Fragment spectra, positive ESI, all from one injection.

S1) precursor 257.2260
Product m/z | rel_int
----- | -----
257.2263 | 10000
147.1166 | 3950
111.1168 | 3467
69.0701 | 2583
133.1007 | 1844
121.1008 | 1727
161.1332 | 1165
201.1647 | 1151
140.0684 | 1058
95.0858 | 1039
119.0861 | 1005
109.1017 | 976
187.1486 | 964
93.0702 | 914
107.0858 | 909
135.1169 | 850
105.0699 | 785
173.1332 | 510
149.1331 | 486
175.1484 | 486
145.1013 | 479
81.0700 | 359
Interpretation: Composition C19H29+; not identified further. Retention 8.0 min.
Fragment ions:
  257.2263 = precursor
  187.1486 = C14H19+
  175.1484 = C13H19+
  173.1332 = C13H17+
  161.1332 = C12H17+
  149.1331 = C11H17+
  147.1166 = C11H15+
  145.1013 = C11H13+
  135.1169 = C10H15+
  133.1007 = C10H13+
  121.1008 = C9H13+
  119.0861 = C9H11+
  111.1168 = C8H15+
  109.1017 = C8H13+
  107.0858 = C8H11+
  105.0699 = C8H9+
  95.0858 = C7H11+
  93.0702 = C7H9+
  81.0700 = C6H9+
  69.0701 = C5H9+

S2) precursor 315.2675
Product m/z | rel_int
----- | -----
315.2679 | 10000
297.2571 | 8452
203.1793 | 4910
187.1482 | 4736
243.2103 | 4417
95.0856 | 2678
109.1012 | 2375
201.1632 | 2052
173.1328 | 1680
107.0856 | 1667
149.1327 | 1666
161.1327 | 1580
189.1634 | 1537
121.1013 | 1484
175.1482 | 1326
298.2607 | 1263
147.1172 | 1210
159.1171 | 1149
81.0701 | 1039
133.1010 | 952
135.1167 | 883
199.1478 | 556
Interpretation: Composition C22H35O+; not identified further. Class: Steroids and steroid derivatives. Retention 8.0 min.
Fragment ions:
  315.2679 = precursor
  297.2571 = C22H33+
  243.2103 = C18H27+
  203.1793 = C15H23+
  201.1632 = C15H21+
  199.1478 = C15H19+
  189.1634 = C14H21+
  187.1482 = C14H19+
  175.1482 = C13H19+
  173.1328 = C13H17+
  161.1327 = C12H17+
  159.1171 = C12H15+
  149.1327 = C11H17+
  147.1172 = C11H15+
  135.1167 = C10H15+
  133.1010 = C10H13+
  121.1013 = C9H13+
  109.1012 = C8H13+
  107.0856 = C8H11+
  95.0856 = C7H11+
  81.0701 = C6H9+

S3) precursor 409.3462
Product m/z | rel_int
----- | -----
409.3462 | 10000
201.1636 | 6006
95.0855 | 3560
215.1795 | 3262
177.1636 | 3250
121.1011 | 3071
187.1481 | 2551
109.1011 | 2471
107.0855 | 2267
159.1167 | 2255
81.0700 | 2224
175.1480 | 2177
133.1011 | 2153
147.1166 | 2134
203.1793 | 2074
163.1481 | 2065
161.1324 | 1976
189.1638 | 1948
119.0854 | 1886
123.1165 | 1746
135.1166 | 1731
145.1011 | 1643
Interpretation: Composition C29H45O+; not identified further. Retention 8.0 min.
Fragment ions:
  409.3462 = precursor
  215.1795 = C16H23+
  203.1793 = C15H23+
  201.1636 = C15H21+
  189.1638 = C14H21+
  187.1481 = C14H19+
  177.1636 = C13H21+
  175.1480 = C13H19+
  163.1481 = C12H19+
  161.1324 = C12H17+
  159.1167 = C12H15+
  147.1166 = C11H15+
  145.1011 = C11H13+
  135.1166 = C10H15+
  133.1011 = C10H13+
  123.1165 = C9H15+
  121.1011 = C9H13+
  119.0854 = C9H11+
  109.1011 = C8H13+
  107.0855 = C8H11+
  95.0855 = C7H11+
  81.0700 = C6H9+

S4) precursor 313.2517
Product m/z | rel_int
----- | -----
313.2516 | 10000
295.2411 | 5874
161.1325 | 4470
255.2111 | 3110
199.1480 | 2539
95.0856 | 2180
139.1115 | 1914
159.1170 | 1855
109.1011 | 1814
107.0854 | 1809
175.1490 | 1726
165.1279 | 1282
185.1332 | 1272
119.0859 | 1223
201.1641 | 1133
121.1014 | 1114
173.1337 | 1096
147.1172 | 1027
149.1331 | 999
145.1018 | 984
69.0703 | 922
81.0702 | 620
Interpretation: Composition C22H33O+; not identified further. Retention 8.1 min.
Ranked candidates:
  CC(C=O)C1CCC2C3=CC=C4CCCCC4(C)C3CCC21C as [M+H]+, p=0.11
  CC(C=O)C1CCC2C3CC=C4CC(O)CCC4(C)C3CCC12C as [M+H-H2O]+, p=0.08
  CC(=O)C1CCC2C3=CC=C4CC(C)CCC4(C)C3CCC12C as [M+H]+, p=0.04
  CC(=O)C1C(C)CC2C3CCC4CC=CCC4(C)C3=CCC21C as [M+H]+, p=0.04
  something else, p=0.73
Fragment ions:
  313.2516 = precursor
  295.2411 = C22H31+
  255.2111 = C19H27+
  201.1641 = C15H21+
  199.1480 = C15H19+
  185.1332 = C14H17+
  165.1279 = C11H17O+
  161.1325 = C12H17+
  159.1170 = C12H15+
  149.1331 = C11H17+
  147.1172 = C11H15+
  145.1018 = C11H13+
  139.1115 = C9H15O+
  121.1014 = C9H13+
  119.0859 = C9H11+
  109.1011 = C8H13+
  107.0854 = C8H11+
  95.0856 = C7H11+
  81.0702 = C6H9+
  69.0703 = C5H9+

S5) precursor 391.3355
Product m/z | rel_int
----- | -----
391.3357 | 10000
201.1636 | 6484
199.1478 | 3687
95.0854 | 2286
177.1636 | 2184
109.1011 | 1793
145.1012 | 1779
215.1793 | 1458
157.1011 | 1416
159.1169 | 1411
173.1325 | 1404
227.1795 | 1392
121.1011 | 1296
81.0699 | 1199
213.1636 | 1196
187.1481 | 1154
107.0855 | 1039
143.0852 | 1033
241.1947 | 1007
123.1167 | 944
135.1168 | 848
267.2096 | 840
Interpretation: Composition C29H43+; not identified further. This ion alone may not settle the call. Retention 8.1 min.
Fragment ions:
  391.3357 = precursor
  267.2096 = C20H27+
  241.1947 = C18H25+
  227.1795 = C17H23+
  215.1793 = C16H23+
  213.1636 = C16H21+
  201.1636 = C15H21+
  199.1478 = C15H19+
  187.1481 = C14H19+
  177.1636 = C13H21+
  173.1325 = C13H17+
  159.1169 = C12H15+
  157.1011 = C12H13+
  145.1012 = C11H13+
  143.0852 = C11H11+
  135.1168 = C10H15+
  123.1167 = C9H15+
  121.1011 = C9H13+
  109.1011 = C8H13+
  107.0855 = C8H11+
  95.0854 = C7H11+
  81.0699 = C6H9+

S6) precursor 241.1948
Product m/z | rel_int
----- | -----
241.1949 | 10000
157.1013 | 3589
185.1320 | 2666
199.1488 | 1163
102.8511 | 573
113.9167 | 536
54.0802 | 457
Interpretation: Composition C18H25+; not identified further. Retention 8.1 min.
Fragment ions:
  241.1949 = precursor
  199.1488 = C15H19+
  185.1320 = C14H17+
  157.1013 = C12H13+

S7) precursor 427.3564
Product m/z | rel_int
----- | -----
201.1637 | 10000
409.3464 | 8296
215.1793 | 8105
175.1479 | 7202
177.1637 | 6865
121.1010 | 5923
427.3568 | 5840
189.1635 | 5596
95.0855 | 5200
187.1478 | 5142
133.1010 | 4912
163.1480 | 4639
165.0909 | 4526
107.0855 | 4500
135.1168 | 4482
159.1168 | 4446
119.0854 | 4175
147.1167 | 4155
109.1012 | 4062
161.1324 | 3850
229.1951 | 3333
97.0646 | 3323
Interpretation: Composition C29H47O2+; not identified further. Retention 8.1 min.
Fragment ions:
  427.3568 = precursor
  409.3464 = C29H45O+
  229.1951 = C17H25+
  215.1793 = C16H23+
  201.1637 = C15H21+
  189.1635 = C14H21+
  187.1478 = C14H19+
  177.1637 = C13H21+
  175.1479 = C13H19+
  165.0909 = C10H13O2+
  163.1480 = C12H19+
  161.1324 = C12H17+
  159.1168 = C12H15+
  147.1167 = C11H15+
  135.1168 = C10H15+
  133.1010 = C10H13+
  121.1010 = C9H13+
  119.0854 = C9H11+
  109.1012 = C8H13+
  107.0855 = C8H11+
  97.0646 = C6H9O+
  95.0855 = C7H11+

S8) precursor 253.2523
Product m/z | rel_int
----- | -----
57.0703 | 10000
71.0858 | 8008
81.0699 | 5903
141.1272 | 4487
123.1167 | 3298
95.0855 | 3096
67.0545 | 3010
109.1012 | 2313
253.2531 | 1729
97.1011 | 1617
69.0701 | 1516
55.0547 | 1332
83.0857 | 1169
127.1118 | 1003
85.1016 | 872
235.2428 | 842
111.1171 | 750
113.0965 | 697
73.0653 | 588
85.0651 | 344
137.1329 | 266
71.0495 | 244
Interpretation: Composition C17H33O+; not identified further. Class: Fatty Acyls. Retention 8.1 min.
Fragment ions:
  253.2531 = precursor
  235.2428 = C17H31+
  141.1272 = C9H17O+
  127.1118 = C8H15O+
  123.1167 = C9H15+
  113.0965 = C7H13O+
  111.1171 = C8H15+
  109.1012 = C8H13+
  97.1011 = C7H13+
  95.0855 = C7H11+
  85.1016 = C6H13+
  83.0857 = C6H11+
  81.0699 = C6H9+
  73.0653 = C4H9O+
  71.0858 = C5H11+
  69.0701 = C5H9+
  67.0545 = C5H7+
  57.0703 = C4H9+
  55.0547 = C4H7+

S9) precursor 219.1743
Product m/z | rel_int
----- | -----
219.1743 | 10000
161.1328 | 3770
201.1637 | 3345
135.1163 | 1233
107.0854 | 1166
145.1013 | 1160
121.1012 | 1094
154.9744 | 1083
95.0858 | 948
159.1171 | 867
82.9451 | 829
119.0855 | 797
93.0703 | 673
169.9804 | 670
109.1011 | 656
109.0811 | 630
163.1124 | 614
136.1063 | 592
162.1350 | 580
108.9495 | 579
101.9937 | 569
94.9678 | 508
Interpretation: Composition C15H23O+; not identified further. Retention 8.1 min.
Fragment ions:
  219.1743 = precursor
  201.1637 = C15H21+
  163.1124 = C11H15O+
  161.1328 = C12H17+
  159.1171 = C12H15+
  145.1013 = C11H13+
  135.1163 = C10H15+
  121.1012 = C9H13+
  119.0855 = C9H11+
  109.1011 = C8H13+
  107.0854 = C8H11+
  95.0858 = C7H11+
  93.0703 = C7H9+

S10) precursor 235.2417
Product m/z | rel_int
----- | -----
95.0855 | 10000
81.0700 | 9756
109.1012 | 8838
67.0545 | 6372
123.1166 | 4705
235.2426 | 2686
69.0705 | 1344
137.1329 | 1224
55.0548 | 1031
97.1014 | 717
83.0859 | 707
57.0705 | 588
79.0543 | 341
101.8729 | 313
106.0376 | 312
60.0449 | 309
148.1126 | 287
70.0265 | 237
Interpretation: Composition C17H31+; not identified further. Retention 8.1 min.
Ranked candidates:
  heptadeca-8,10-dien-7-ol, CCCCCCC=CC=CC(O)CCCCCC as [M+H-H2O]+, p=0.07
  heptadeca-9,11-dien-8-ol, CCCCCC=CC=CC(O)CCCCCCC as [M+H-H2O]+, p=0.07
  heptadeca-7,9-dien-6-ol, CCCCCCCC=CC=CC(O)CCCCC as [M+H-H2O]+, p=0.07
  3Z,6Z,9Z-Heptadecatriene, CCC=CCC=CCC=CCCCCCCC as [M+H]+, p=0.07
  something else, p=0.72
Fragment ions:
  235.2426 = precursor
  137.1329 = C10H17+
  123.1166 = C9H15+
  109.1012 = C8H13+
  97.1014 = C7H13+
  95.0855 = C7H11+
  83.0859 = C6H11+
  81.0700 = C6H9+
  69.0705 = C5H9+
  67.0545 = C5H7+
  57.0705 = C4H9+
  55.0548 = C4H7+

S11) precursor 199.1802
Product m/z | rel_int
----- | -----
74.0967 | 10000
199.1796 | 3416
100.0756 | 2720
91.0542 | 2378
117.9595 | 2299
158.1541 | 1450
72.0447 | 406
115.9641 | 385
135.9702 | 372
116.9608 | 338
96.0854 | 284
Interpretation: C11H23N2O+; most likely C11H22N2O as [M+H]+. No structure assigned. Class: Organic carbonic acids and derivatives. Retention 8.2 min.
Ranked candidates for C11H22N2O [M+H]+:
  3-cyclohexyl-1,1-diethylurea, CCN(CC)C(=O)NC1CCCCC1, p=0.38
  something else, p=0.62
Fragment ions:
  199.1796 = precursor
  158.1541 = C9H20NO+
  100.0756 = C5H10NO+
  91.0542 = C7H7+
  74.0967 = C4H12N+
  72.0447 = C3H6NO+

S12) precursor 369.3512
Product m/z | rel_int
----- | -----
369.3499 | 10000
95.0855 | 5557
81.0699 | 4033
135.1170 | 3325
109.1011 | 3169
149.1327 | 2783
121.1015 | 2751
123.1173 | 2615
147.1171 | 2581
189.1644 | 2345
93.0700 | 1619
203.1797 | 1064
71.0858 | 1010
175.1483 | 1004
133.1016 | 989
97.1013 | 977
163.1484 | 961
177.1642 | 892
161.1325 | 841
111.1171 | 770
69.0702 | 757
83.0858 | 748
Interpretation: Composition C27H45+; not identified further. Retention 8.2 min.
Fragment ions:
  369.3499 = precursor
  203.1797 = C15H23+
  189.1644 = C14H21+
  177.1642 = C13H21+
  175.1483 = C13H19+
  163.1484 = C12H19+
  161.1325 = C12H17+
  149.1327 = C11H17+
  147.1171 = C11H15+
  135.1170 = C10H15+
  133.1016 = C10H13+
  123.1173 = C9H15+
  121.1015 = C9H13+
  111.1171 = C8H15+
  109.1011 = C8H13+
  97.1013 = C7H13+
  95.0855 = C7H11+
  93.0700 = C7H9+
  83.0858 = C6H11+
  81.0699 = C6H9+
  71.0858 = C5H11+
  69.0702 = C5H9+

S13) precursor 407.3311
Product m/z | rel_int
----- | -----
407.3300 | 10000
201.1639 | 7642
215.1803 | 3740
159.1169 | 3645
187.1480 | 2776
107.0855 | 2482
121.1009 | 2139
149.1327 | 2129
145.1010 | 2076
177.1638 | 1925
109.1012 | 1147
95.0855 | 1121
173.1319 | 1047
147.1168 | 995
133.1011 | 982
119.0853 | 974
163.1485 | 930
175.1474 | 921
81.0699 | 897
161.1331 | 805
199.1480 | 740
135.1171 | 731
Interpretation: Composition C29H43O+; not identified further. Retention 8.3 min.
Fragment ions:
  407.3300 = precursor
  215.1803 = C16H23+
  201.1639 = C15H21+
  199.1480 = C15H19+
  187.1480 = C14H19+
  177.1638 = C13H21+
  175.1474 = C13H19+
  173.1319 = C13H17+
  163.1485 = C12H19+
  161.1331 = C12H17+
  159.1169 = C12H15+
  149.1327 = C11H17+
  147.1168 = C11H15+
  145.1010 = C11H13+
  135.1171 = C10H15+
  133.1011 = C10H13+
  121.1009 = C9H13+
  119.0853 = C9H11+
  109.1012 = C8H13+
  107.0855 = C8H11+
  95.0855 = C7H11+
  81.0699 = C6H9+

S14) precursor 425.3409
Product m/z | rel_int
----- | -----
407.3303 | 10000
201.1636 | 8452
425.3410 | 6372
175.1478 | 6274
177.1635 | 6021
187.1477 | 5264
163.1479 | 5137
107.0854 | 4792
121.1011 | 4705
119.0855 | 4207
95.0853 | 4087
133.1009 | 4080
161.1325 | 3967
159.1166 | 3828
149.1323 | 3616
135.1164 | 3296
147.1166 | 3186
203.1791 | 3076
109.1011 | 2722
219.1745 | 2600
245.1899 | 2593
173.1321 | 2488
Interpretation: Composition C29H45O2+; not identified further. Retention 8.4 min.
Fragment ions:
  425.3410 = precursor
  407.3303 = C29H43O+
  245.1899 = C17H25O+
  219.1745 = C15H23O+
  203.1791 = C15H23+
  201.1636 = C15H21+
  187.1477 = C14H19+
  177.1635 = C13H21+
  175.1478 = C13H19+
  173.1321 = C13H17+
  163.1479 = C12H19+
  161.1325 = C12H17+
  159.1166 = C12H15+
  149.1323 = C11H17+
  147.1166 = C11H15+
  135.1164 = C10H15+
  133.1009 = C10H13+
  121.1011 = C9H13+
  119.0855 = C9H11+
  109.1011 = C8H13+
  107.0854 = C8H11+
  95.0853 = C7H11+

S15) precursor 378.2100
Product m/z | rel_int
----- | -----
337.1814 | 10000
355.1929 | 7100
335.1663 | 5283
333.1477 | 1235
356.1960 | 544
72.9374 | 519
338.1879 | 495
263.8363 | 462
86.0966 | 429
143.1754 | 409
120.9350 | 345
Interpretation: No confident match or formula. Retention 8.4 min.

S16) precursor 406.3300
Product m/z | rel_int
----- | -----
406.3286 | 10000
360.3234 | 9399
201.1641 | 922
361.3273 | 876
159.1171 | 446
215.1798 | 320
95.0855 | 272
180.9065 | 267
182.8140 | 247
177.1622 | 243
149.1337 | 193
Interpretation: No confident match or formula. Retention 8.4 min.

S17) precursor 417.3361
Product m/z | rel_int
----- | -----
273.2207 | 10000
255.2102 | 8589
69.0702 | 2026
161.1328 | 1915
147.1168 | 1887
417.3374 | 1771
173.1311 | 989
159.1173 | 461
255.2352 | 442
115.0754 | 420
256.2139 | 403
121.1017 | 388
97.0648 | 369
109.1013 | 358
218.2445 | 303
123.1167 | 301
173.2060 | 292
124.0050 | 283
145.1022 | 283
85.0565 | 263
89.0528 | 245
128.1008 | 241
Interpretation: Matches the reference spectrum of Tigogenin. Formula C27H44O3, ion [M+H]+, structure CC1CCC2(OC1)OC1CC3C4CCC5CC(O)CCC5(C)C4CCC3(C)C1C2C. Compound class: Prenol lipids. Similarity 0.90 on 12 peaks. Retention 8.4 min.
Fragment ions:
  417.3374 = precursor
  273.2207 = C19H29O+
  255.2102 = C19H27+
  161.1328 = C12H17+
  159.1173 = C12H15+
  147.1168 = C11H15+
  121.1017 = C9H13+
  115.0754 = C6H11O2+
  109.1013 = C8H13+
  97.0648 = C6H9O+
  69.0702 = C5H9+

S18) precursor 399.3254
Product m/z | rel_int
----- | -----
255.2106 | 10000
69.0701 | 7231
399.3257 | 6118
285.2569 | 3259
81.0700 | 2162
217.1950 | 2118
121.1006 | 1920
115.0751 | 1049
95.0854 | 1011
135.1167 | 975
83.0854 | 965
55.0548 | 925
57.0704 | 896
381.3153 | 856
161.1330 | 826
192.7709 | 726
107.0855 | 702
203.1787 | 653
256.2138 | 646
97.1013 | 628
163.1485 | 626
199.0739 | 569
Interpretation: Composition C27H43O2+; not identified further. Class: Prenol lipids. Retention 8.4 min.
Fragment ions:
  399.3257 = precursor
  381.3153 = C27H41O+
  285.2569 = C21H33+
  255.2106 = C19H27+
  217.1950 = C16H25+
  203.1787 = C15H23+
  163.1485 = C12H19+
  161.1330 = C12H17+
  135.1167 = C10H15+
  121.1006 = C9H13+
  115.0751 = C6H11O2+
  107.0855 = C8H11+
  97.1013 = C7H13+
  95.0854 = C7H11+
  83.0854 = C6H11+
  81.0700 = C6H9+
  69.0701 = C5H9+
  57.0704 = C4H9+
  55.0548 = C4H7+

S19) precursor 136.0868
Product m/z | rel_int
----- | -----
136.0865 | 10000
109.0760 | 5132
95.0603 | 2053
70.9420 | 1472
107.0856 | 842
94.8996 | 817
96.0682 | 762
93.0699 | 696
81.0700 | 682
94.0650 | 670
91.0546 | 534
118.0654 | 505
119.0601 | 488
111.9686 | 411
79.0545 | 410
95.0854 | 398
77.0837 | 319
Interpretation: Composition C7H10N3+; not identified further. Retention 8.5 min.
Fragment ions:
  136.0865 = precursor
  119.0601 = C7H7N2+
  109.0760 = C6H9N2+
  95.0603 = C5H7N2+
  94.0650 = C6H8N+
  81.0700 = C6H9+
  79.0545 = C6H7+

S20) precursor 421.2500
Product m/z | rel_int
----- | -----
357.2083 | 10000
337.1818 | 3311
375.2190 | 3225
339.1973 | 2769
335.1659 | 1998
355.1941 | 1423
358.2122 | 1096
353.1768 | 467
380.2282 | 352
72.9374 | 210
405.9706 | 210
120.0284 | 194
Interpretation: No confident match or formula. Retention 8.9 min.

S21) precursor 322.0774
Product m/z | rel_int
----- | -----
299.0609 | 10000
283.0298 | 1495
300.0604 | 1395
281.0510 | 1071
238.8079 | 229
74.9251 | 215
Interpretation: No confident match or formula. Retention 9.0 min.

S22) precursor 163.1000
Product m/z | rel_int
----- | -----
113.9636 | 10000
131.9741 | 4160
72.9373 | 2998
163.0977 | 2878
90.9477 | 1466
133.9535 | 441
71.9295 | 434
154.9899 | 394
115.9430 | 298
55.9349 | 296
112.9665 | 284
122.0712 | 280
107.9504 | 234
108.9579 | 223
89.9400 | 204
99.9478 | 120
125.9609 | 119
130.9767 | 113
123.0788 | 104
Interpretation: No annotation. Retention 9.1 min.

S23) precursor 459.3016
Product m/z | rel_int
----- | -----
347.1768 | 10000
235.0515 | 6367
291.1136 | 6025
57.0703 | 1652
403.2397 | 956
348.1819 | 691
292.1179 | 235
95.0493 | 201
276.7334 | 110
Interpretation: C28H44O3P+; most likely C28H43O3P as [M+H]+. No structure assigned. Class: Benzene and substituted derivatives. Retention 9.1 min.
Ranked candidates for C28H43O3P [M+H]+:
  bis(2,4-ditert-butylphenyl) hydrogen phosphite, CC(C)(C)c1ccc(OP(O)Oc2ccc(C(C)(C)C)cc2C(C)(C)C)c(C(C)(C)C)c1, p=0.49
  bis(3,5-ditert-butylphenyl) hydrogen phosphite, CC(C)(C)c1cc(OP(O)Oc2cc(C(C)(C)C)cc(C(C)(C)C)c2)cc(C(C)(C)C)c1, p=0.03
  bis(3,4-ditert-butylphenyl) hydrogen phosphite, CC(C)(C)c1ccc(OP(O)Oc2ccc(C(C)(C)C)c(C(C)(C)C)c2)cc1C(C)(C)C, p=0.03
  something else, p=0.45
Fragment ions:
  403.2397 = C24H36O3P+
  347.1768 = C20H28O3P+
  291.1136 = C16H20O3P+
  235.0515 = C12H12O3P+
  57.0703 = C4H9+

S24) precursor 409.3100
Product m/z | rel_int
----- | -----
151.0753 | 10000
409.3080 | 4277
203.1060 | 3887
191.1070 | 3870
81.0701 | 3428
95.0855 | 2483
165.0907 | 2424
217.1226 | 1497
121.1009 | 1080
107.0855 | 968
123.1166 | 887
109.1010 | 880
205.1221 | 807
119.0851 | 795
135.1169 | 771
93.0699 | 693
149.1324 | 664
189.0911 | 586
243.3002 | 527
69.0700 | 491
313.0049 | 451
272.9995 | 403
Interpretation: Composition C28H41O2+; not identified further. Class: Prenol lipids. Retention 9.1 min.
Ranked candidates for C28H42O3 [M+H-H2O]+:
  13'-Hydroxy-gamma-tocotrienol, CC(=CCCC(C)=CCCC(C)=CCCC1(C)CCc2cc(O)c(C)c(C)c2O1)CO, p=0.13
  something else, p=0.87
Fragment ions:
  409.3080 = precursor
  217.1226 = C14H17O2+
  205.1221 = C13H17O2+
  203.1060 = C13H15O2+
  191.1070 = C12H15O2+
  189.0911 = C12H13O2+
  165.0907 = C10H13O2+
  151.0753 = C9H11O2+
  149.1324 = C11H17+
  135.1169 = C10H15+
  123.1166 = C9H15+
  121.1009 = C9H13+
  119.0851 = C9H11+
  109.1010 = C8H13+
  107.0855 = C8H11+
  95.0855 = C7H11+
  93.0699 = C7H9+
  81.0701 = C6H9+
  69.0700 = C5H9+

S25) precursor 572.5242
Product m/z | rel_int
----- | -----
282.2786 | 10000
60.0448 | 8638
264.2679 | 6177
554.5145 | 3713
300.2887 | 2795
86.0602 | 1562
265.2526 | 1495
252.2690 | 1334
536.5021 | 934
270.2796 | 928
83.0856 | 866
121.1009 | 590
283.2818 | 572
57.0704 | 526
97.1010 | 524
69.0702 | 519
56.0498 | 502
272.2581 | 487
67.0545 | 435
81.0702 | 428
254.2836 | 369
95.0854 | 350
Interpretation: C34H70NO5+; most likely C34H69NO5 as [M+H]+. No structure assigned. Class: Sphingolipids. Retention 9.2 min.
Fragment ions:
  554.5145 = C34H68NO4+
  536.5021 = C34H66NO3+
  300.2887 = C18H38NO2+
  282.2786 = C18H36NO+
  272.2581 = C16H34NO2+
  270.2796 = C17H36NO+
  265.2526 = C18H33O+
  264.2679 = C18H34N+
  252.2690 = C17H34N+
  121.1009 = C9H13+
  97.1010 = C7H13+
  86.0602 = C4H8NO+
  83.0856 = C6H11+
  81.0702 = C6H9+
  69.0702 = C5H9+
  67.0545 = C5H7+
  60.0448 = C2H6NO+
  57.0704 = C4H9+
  56.0498 = C3H6N+

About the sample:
Sample origin: Mus musculus
Mass spectrometer: Q Exactive
Run details: method: C18 reverse phase, positive mode, Q Exactive; latitude and longitude as deposited: 42.06 N, 87.67 W; material: stool; strain: C57BL/6N; sleep: sleep deprivation; time: post stress; treatment: MV; extract: methanol-water (1:1)
Project: ONR Primary - Stool
Accession: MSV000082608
